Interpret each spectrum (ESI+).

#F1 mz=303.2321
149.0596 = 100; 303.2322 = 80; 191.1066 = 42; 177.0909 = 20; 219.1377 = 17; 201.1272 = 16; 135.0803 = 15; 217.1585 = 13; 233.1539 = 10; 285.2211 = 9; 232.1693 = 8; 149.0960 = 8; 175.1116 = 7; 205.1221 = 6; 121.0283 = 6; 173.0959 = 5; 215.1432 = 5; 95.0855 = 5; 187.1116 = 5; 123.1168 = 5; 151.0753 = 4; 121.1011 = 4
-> Composition C20H31O2+; not identified further. Estimated probability 0.99. Elutes at 25.4 min.
Peak assignments: 95.0855 C7H11+; 121.0283 C7H5O2+; 121.1011 C9H13+; 123.1168 C9H15+; 135.0803 C9H11O+; 149.0596 C9H9O2+; 149.0960 C10H13O+; 151.0753 C9H11O2+; 173.0959 C12H13O+; 175.1116 C12H15O+; 177.0909 C11H13O2+; 187.1116 C13H15O+; 191.1066 C12H15O2+; 201.1272 C14H17O+; 205.1221 C13H17O2+ (loss of C7H14); 215.1432 C15H19O+ (loss of C5H12O); 217.1585 C15H21O+ (loss of C5H10O); 219.1377 C14H19O2+ (loss of C6H12); 233.1539 C15H21O2+ (loss of C5H10); 285.2211 C20H29O+ (loss of H2O); 303.2322 precursor

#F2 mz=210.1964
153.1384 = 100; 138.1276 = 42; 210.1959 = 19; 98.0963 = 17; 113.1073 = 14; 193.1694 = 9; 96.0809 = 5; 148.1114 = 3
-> Likely formula C12H23N3 ([M+H]+, ion C12H24N3+). Estimated probability 0.85. Elutes at 25.6 min.
Peak assignments: 96.0809 C6H10N+; 98.0963 C6H12N+; 113.1073 C6H13N2+ (loss of C6H11N); 138.1276 C9H16N+ (loss of C3H8N2); 153.1384 C9H17N2+ (loss of C3H7N); 193.1694 C12H21N2+ (loss of NH3); 210.1959 precursor

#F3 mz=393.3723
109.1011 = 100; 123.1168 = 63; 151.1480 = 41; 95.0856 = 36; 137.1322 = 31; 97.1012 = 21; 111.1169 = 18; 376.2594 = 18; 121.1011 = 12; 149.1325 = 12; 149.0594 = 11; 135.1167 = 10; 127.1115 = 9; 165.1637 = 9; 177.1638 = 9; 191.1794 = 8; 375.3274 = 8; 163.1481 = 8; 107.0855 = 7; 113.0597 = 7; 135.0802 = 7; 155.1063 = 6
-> Tentative composition C26H49O2+. Estimated probability 0.56. Elutes at 23.4 min.
Peak assignments: 95.0856 C7H11+; 97.1012 C7H13+; 107.0855 C8H11+; 109.1011 C8H13+; 111.1169 C8H15+; 113.0597 C6H9O2+; 121.1011 C9H13+; 123.1168 C9H15+; 127.1115 C8H15O+; 135.0802 C9H11O+; 135.1167 C10H15+; 137.1322 C10H17+; 149.1325 C11H17+; 151.1480 C11H19+; 155.1063 C9H15O2+; 163.1481 C12H19+; 165.1637 C12H21+; 177.1638 C13H21+; 191.1794 C14H23+

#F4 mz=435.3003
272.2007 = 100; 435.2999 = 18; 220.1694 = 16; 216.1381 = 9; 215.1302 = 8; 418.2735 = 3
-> Likely formula C28H38N2O2 ([M+H]+, ion C28H39N2O2+). Estimated probability 0.89. Elutes at 24.2 min.
Peak assignments: 216.1381 C14H18NO+; 220.1694 C14H22NO+; 272.2007 C18H26NO+; 435.2999 precursor

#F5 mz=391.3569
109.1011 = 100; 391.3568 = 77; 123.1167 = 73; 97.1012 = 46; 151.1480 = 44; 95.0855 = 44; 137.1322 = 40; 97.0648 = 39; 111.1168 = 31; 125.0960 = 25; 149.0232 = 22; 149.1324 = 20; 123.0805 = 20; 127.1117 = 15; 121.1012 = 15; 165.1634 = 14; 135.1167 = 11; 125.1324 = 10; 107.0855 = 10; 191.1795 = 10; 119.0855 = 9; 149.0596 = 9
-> Formula only (level 4): C26H46O2, [M+H]+. Elutes at 23.2 min.
Peak assignments: 95.0855 C7H11+; 97.0648 C6H9O+; 97.1012 C7H13+; 107.0855 C8H11+; 109.1011 C8H13+; 111.1168 C8H15+; 119.0855 C9H11+; 121.1012 C9H13+; 123.0805 C8H11O+; 123.1167 C9H15+; 125.0960 C8H13O+; 125.1324 C9H17+; 127.1117 C8H15O+; 135.1167 C10H15+; 137.1322 C10H17+; 149.1324 C11H17+; 151.1480 C11H19+; 165.1634 C12H21+; 191.1795 C14H23+; 391.3568 precursor

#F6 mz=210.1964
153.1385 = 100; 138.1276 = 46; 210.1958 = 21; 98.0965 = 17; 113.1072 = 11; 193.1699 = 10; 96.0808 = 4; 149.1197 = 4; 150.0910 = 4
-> Likely formula C12H23N3 ([M+H]+, ion C12H24N3+). Estimated probability 0.85. Elutes at 23.1 min.
Peak assignments: 96.0808 C6H10N+; 98.0965 C6H12N+; 113.1072 C6H13N2+ (loss of C6H11N); 138.1276 C9H16N+ (loss of C3H8N2); 153.1385 C9H17N2+ (loss of C3H7N); 193.1699 C12H21N2+ (loss of NH3); 210.1958 precursor

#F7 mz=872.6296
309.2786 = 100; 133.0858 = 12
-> Likely formula C44H86O15 ([M+NH4]+, ion C44H90NO15+). Estimated probability 0.91. Elutes at 24.2 min.
Peak assignments: 133.0858 C6H13O3+; 309.2786 C20H37O2+
Structure candidates for C44H86O15 [M+NH4]+, most likely first: CCCCCCCCC=CCCCCCCCC(=O)OCCOCCOCCOCCOCCOCCOCCOCCOCCOCCOCCOCCOCCO (in silico) 20%; other 80%

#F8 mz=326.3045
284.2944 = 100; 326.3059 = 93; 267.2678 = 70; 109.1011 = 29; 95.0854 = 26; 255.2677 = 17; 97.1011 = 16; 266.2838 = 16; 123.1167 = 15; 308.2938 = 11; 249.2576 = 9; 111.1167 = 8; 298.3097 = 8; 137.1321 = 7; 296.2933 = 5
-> Likely formula C20H39NO2 ([M+H]+, ion C20H40NO2+). Estimated probability 0.93. Elutes at 26.3 min.
Peak assignments: 95.0854 C7H11+; 97.1011 C7H13+; 109.1011 C8H13+; 111.1167 C8H15+; 123.1167 C9H15+; 137.1321 C10H17+; 249.2576 C18H33+ (loss of C2H7NO2); 255.2677 C17H35O+ (loss of C3H5NO); 266.2838 C18H36N+ (loss of C2H4O2); 267.2678 C18H35O+ (loss of C2H5NO); 284.2944 C18H38NO+ (loss of C2H2O); 296.2933 C19H38NO+ (loss of CH2O); 298.3097 C19H40NO+ (loss of CO); 308.2938 C20H38NO+ (loss of H2O); 326.3059 precursor
Structure candidates for C20H39NO2 [M+H]+, most likely first: N-(2-oxoethyl)octadecanamide, CCCCCCCCCCCCCCCCCC(=O)NCC=O 36%; other 64%

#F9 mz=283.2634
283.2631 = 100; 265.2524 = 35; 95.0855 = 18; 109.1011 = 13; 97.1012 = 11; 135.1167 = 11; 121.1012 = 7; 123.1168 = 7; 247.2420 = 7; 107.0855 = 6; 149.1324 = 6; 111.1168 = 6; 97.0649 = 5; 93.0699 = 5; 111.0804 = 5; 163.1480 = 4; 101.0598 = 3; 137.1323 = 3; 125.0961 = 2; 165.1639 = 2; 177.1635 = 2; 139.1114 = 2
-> Likely formula C18H34O2 ([M+H]+, ion C18H35O2+). Estimated probability 0.91. Elutes at 25.4 min.
Peak assignments: 93.0699 C7H9+; 95.0855 C7H11+; 97.0649 C6H9O+; 97.1012 C7H13+; 101.0598 C5H9O2+; 107.0855 C8H11+; 109.1011 C8H13+; 111.0804 C7H11O+; 111.1168 C8H15+; 121.1012 C9H13+; 123.1168 C9H15+; 125.0961 C8H13O+; 135.1167 C10H15+; 137.1323 C10H17+; 139.1114 C9H15O+; 149.1324 C11H17+; 165.1639 C12H21+; 247.2420 C18H31+ (loss of 2 H2O); 265.2524 C18H33O+ (loss of H2O); 283.2631 precursor

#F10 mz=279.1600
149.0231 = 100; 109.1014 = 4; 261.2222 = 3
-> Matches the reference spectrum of Dibutyl phthalate. Formula C16H22O4, ion [M+H]+, structure CCCCOC(=O)c1ccccc1C(=O)OCCCC. Stereochemistry is not determined. Class: Benzene and substituted derivatives. Elutes at 23.0 min.
Peak assignments: 109.1014 C8H13+; 149.0231 C8H5O3+

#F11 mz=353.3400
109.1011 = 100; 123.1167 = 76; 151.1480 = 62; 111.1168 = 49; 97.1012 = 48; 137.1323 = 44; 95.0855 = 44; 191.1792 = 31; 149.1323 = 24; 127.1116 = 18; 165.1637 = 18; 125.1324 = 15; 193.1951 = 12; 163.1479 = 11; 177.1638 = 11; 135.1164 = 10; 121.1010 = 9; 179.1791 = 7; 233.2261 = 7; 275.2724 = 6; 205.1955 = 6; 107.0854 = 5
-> Likely formula C23H44O2 ([M+H]+, ion C23H45O2+). Estimated probability 0.93. Elutes at 25.6 min.
Peak assignments: 95.0855 C7H11+; 97.1012 C7H13+; 107.0854 C8H11+; 109.1011 C8H13+; 111.1168 C8H15+; 121.1010 C9H13+; 123.1167 C9H15+; 125.1324 C9H17+; 127.1116 C8H15O+; 135.1164 C10H15+; 137.1323 C10H17+; 149.1323 C11H17+; 151.1480 C11H19+; 163.1479 C12H19+; 165.1637 C12H21+; 177.1638 C13H21+; 179.1791 C13H23+; 191.1792 C14H23+; 193.1951 C14H25+; 275.2724 C20H35+ (loss of C3H10O2)

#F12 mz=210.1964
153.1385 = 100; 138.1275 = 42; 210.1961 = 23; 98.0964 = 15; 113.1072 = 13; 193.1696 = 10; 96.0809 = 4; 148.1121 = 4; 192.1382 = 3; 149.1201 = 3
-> Likely formula C12H23N3 ([M+H]+, ion C12H24N3+). Estimated probability 0.85. Elutes at 24.4 min.
Peak assignments: 96.0809 C6H10N+; 98.0964 C6H12N+; 113.1072 C6H13N2+ (loss of C6H11N); 138.1275 C9H16N+ (loss of C3H8N2); 153.1385 C9H17N2+ (loss of C3H7N); 193.1696 C12H21N2+ (loss of NH3); 210.1961 precursor

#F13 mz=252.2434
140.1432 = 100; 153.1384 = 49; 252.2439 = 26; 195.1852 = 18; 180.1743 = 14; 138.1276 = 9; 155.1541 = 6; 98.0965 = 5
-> Likely formula C15H29N3 ([M+H]+, ion C15H30N3+). Estimated probability 0.98. Elutes at 26.5 min.
Peak assignments: 98.0965 C6H12N+; 138.1276 C9H16N+; 140.1432 C9H18N+; 153.1384 C9H17N2+ (loss of C6H13N); 155.1541 C9H19N2+ (loss of C6H11N); 180.1743 C12H22N+ (loss of C3H8N2); 195.1852 C12H23N2+ (loss of C3H7N); 252.2439 precursor

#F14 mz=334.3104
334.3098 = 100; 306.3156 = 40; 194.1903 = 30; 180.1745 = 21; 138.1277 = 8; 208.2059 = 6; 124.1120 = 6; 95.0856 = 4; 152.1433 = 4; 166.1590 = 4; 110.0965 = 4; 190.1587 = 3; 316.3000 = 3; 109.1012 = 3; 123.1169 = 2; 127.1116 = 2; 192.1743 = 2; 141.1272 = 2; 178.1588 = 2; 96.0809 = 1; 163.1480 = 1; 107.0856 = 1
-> Composition C22H40NO+; not identified further. Estimated probability 0.99. Elutes at 26.1 min.
Peak assignments: 95.0856 C7H11+; 109.1012 C8H13+; 110.0965 C7H12N+; 123.1169 C9H15+; 124.1120 C8H14N+; 127.1116 C8H15O+; 138.1277 C9H16N+; 152.1433 C10H18N+; 166.1590 C11H20N+; 180.1745 C12H22N+; 190.1587 C13H20N+; 192.1743 C13H22N+; 194.1903 C13H24N+; 208.2059 C14H26N+; 306.3156 C21H40N+ (loss of CO); 316.3000 C22H38N+ (loss of H2O); 334.3098 precursor

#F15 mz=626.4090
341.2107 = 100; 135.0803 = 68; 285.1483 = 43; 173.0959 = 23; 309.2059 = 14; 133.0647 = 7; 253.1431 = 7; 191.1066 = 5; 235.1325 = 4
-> Likely formula C37H52O7 ([M+NH4]+, ion C37H56NO7+). Likely class: Benzene and substituted derivatives. Estimated probability 0.95. Elutes at 22.9 min.
Peak assignments: 133.0647 C9H9O+; 135.0803 C9H11O+; 173.0959 C12H13O+; 191.1066 C12H15O2+; 253.1431 C14H21O4+; 285.1483 C18H21O3+; 309.2059 C18H29O4+; 341.2107 C22H29O3+

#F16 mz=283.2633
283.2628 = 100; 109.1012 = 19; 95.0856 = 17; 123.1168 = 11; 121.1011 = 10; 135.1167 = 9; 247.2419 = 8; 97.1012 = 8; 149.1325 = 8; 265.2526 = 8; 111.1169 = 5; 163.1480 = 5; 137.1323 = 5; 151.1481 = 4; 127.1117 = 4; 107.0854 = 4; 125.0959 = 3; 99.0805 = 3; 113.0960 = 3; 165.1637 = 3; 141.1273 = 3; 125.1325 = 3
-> Likely formula C18H34O2 ([M+H]+, ion C18H35O2+). Estimated probability 0.93. Elutes at 22.3 min.
Peak assignments: 95.0856 C7H11+; 97.1012 C7H13+; 99.0805 C6H11O+; 107.0854 C8H11+; 109.1012 C8H13+; 111.1169 C8H15+; 113.0960 C7H13O+; 121.1011 C9H13+; 123.1168 C9H15+; 125.0959 C8H13O+; 125.1325 C9H17+; 127.1117 C8H15O+; 135.1167 C10H15+; 137.1323 C10H17+; 141.1273 C9H17O+; 149.1325 C11H17+; 151.1481 C11H19+; 165.1637 C12H21+; 247.2419 C18H31+ (loss of 2 H2O); 265.2526 C18H33O+ (loss of H2O); 283.2628 precursor

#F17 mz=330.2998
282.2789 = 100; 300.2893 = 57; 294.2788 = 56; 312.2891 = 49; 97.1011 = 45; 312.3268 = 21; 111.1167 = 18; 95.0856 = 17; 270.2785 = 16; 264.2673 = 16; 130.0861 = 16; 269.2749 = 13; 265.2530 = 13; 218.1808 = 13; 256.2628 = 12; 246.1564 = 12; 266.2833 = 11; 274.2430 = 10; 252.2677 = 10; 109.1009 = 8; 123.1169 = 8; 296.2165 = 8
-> Likely formula C19H39NO3 ([M+H]+, ion C19H40NO3+). Estimated probability 0.85. Elutes at 23.4 min.
Peak assignments: 95.0856 C7H11+; 97.1011 C7H13+; 109.1009 C8H13+; 111.1167 C8H15+; 123.1169 C9H15+; 130.0861 C6H12NO2+; 252.2677 C17H34N+ (loss of C2H6O3); 256.2628 C16H34NO+ (loss of C3H6O2); 264.2673 C18H34N+ (loss of CH6O3); 265.2530 C18H33O+ (loss of CH7NO2); 266.2833 C18H36N+ (loss of CH2O2 + H2O); 270.2785 C17H36NO+ (loss of C2H4O2); 282.2789 C18H36NO+ (loss of CH4O2); 294.2788 C19H36NO+ (loss of 2 H2O); 300.2893 C18H38NO2+ (loss of CH2O); 312.2891 C19H38NO2+ (loss of H2O)

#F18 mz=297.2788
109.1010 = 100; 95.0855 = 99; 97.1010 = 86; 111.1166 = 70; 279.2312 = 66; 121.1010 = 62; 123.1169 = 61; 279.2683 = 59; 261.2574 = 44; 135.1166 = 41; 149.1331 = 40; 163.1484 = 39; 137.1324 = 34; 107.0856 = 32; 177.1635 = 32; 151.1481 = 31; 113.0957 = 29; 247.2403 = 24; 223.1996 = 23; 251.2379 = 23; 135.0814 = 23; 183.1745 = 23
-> Tentative composition C19H37O2+. Estimated probability 0.78. Elutes at 25.2 min.
Peak assignments: 95.0855 C7H11+; 97.1010 C7H13+; 107.0856 C8H11+; 109.1010 C8H13+; 111.1166 C8H15+; 113.0957 C7H13O+; 121.1010 C9H13+; 123.1169 C9H15+; 135.1166 C10H15+; 137.1324 C10H17+; 149.1331 C11H17+; 151.1481 C11H19+; 163.1484 C12H19+; 183.1745 C12H23O+; 251.2379 C17H31O+ (loss of C2H6O); 261.2574 C19H33+ (loss of 2 H2O); 279.2683 C19H35O+ (loss of H2O)

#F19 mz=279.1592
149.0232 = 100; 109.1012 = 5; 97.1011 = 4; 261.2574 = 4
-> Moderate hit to Dibutyl phthalate, CCCCOC(=O)c1ccccc1C(=O)OCCCC; C16H22O4 as [M+H]+. The formula is firmer than the structure. Class: Benzenoids > Benzene and substituted derivatives. Elutes at 25.3 min.
Peak assignments: 109.1012 C8H13+; 149.0232 C8H5O3+

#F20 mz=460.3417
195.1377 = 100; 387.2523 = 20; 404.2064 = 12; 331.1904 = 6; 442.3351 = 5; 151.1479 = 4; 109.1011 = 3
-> Composition C28H46NO4+; not identified further. Estimated probability 0.93. Elutes at 25.7 min.
Peak assignments: 195.1377 C12H19O2+; 331.1904 C20H27O4+; 387.2523 C24H35O4+ (loss of C4H11N)

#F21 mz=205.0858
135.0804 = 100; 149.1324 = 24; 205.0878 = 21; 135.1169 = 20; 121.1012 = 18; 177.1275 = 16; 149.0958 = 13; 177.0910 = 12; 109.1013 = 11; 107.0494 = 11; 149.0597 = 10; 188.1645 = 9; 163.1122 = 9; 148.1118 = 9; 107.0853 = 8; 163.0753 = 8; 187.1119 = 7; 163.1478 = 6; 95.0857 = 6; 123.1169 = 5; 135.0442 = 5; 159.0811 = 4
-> Composition C12H13O3+; not identified further. Estimated probability 0.94. Elutes at 23.6 min.
Peak assignments: 107.0494 C7H7O+ (loss of C5H6O2); 107.0853 C8H11+ (loss of C4H2O3); 121.1012 C9H13+ (loss of C3O3); 135.0442 C8H7O2+ (loss of C4H6O); 135.0804 C9H11O+ (loss of C3H2O2); 149.0597 C9H9O2+ (loss of C3H4O); 149.0958 C10H13O+ (loss of C2O2); 159.0811 C11H11O+ (loss of CH2O2); 163.0753 C10H11O2+ (loss of C2H2O); 177.0910 C11H13O2+ (loss of CO); 205.0878 precursor

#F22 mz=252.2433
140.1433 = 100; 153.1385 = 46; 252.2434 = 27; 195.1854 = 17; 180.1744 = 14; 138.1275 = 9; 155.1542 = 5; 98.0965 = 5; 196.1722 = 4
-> Likely formula C15H29N3 ([M+H]+, ion C15H30N3+). Estimated probability 0.98. Elutes at 24.8 min.
Peak assignments: 98.0965 C6H12N+; 138.1275 C9H16N+; 140.1433 C9H18N+; 153.1385 C9H17N2+ (loss of C6H13N); 155.1542 C9H19N2+ (loss of C6H11N); 180.1744 C12H22N+ (loss of C3H8N2); 195.1854 C12H23N2+ (loss of C3H7N); 252.2434 precursor

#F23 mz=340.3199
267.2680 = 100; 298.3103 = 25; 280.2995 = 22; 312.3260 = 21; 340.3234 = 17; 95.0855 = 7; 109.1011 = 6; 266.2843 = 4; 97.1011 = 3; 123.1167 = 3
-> Likely formula C21H41NO2 ([M+H]+, ion C21H42NO2+). Estimated probability 0.86. Elutes at 25.8 min.
Peak assignments: 95.0855 C7H11+; 109.1011 C8H13+; 267.2680 C18H35O+ (loss of C3H7NO); 280.2995 C19H38N+ (loss of C2H4O2); 298.3103 C19H40NO+ (loss of C2H2O); 312.3260 C20H42NO+ (loss of CO); 340.3234 precursor

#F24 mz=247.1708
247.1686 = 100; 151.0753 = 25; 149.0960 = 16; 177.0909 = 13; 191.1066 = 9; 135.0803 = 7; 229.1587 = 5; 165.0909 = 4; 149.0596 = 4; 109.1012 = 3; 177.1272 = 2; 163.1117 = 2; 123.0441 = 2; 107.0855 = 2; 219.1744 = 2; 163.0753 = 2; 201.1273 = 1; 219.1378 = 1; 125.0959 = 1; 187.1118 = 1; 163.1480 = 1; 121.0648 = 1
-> Composition C16H23O2+; not identified further. Estimated probability 1.00. Elutes at 22.9 min.
Peak assignments: 107.0855 C8H11+; 109.1012 C8H13+; 121.0648 C8H9O+; 123.0441 C7H7O2+; 125.0959 C8H13O+; 135.0803 C9H11O+; 149.0596 C9H9O2+ (loss of C7H14); 149.0960 C10H13O+ (loss of C6H10O); 151.0753 C9H11O2+ (loss of C7H12); 163.0753 C10H11O2+ (loss of C6H12); 163.1117 C11H15O+ (loss of C5H8O); 163.1480 C12H19+ (loss of C4H4O2); 165.0909 C10H13O2+ (loss of C6H10); 177.0909 C11H13O2+ (loss of C5H10); 177.1272 C12H17O+ (loss of C4H6O); 187.1118 C13H15O+ (loss of C3H8O); 191.1066 C12H15O2+ (loss of C4H8); 201.1273 C14H17O+ (loss of C2H6O); 219.1378 C14H19O2+ (loss of C2H4); 219.1744 C15H23O+ (loss of CO); 229.1587 C16H21O+ (loss of H2O); 247.1686 precursor

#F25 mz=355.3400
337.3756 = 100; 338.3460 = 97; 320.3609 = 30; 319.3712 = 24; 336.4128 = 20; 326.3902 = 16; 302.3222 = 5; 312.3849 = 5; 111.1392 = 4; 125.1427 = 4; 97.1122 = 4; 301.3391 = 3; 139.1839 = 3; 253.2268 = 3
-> No confident match or formula. Elutes at 25.0 min.

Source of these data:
Sample origin: Homo sapiens
Instrument: LTQ Orbitrap Velos
Sample: material: primary human airway epithelial cells; method: lipidomics LC-MS/MS positive mode, HSS T3 column, LTQ Orbitrap Velos; treatment: mock infection; time: 36 h
Data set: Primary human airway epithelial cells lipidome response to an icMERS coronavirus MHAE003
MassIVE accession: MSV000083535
